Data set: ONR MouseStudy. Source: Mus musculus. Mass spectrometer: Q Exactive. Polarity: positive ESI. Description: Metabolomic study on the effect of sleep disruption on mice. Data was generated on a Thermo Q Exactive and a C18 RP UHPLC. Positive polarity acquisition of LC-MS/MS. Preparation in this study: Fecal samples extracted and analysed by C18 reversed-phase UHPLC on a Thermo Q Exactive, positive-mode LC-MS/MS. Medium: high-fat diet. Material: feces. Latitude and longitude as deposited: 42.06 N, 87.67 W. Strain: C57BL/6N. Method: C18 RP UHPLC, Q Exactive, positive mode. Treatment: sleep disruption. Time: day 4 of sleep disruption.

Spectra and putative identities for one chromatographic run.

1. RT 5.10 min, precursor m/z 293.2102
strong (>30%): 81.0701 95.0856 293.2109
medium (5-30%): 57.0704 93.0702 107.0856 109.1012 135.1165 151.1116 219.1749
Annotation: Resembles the [M+H-H2O]+ spectrum of FA 18:2;O (m/z 279.2319); the precursor differs by +O -H2. (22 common, 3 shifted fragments) Ion formula C18H29O3+. The link is tentative.

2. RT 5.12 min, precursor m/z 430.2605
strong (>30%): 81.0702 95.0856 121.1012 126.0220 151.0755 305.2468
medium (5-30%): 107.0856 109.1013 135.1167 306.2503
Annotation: Assigned ions: 305.2468 C20H33O2+, 126.0220 C2H8NO3S+, 95.0856 C7H11+. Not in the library, but it fragments like FA 18:3 amide of taurine offset by +44.0262 = +C2H4O. (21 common, 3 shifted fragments) Formula C22H39NO5S, [M+H]+. The link is tentative.

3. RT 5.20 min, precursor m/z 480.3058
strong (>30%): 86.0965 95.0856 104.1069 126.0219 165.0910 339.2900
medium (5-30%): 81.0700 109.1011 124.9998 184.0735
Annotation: Peaks explained: 339.2900 C21H39O3+, 165.0910 C10H13O2+, 104.1069 C5H14NO+, 86.0965 C5H12N+. Composition C23H47NO7P+; not identified further. Likely class: Glycerophospholipids.

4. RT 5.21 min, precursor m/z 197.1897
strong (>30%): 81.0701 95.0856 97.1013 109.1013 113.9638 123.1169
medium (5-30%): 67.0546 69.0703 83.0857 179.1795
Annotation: Composition C13H25O+; not identified further.

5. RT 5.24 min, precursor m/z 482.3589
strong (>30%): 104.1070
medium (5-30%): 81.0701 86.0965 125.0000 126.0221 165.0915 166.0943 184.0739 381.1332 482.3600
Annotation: Tentative: LPC O-16:0 (C24H52NO6P, [M+H]+).
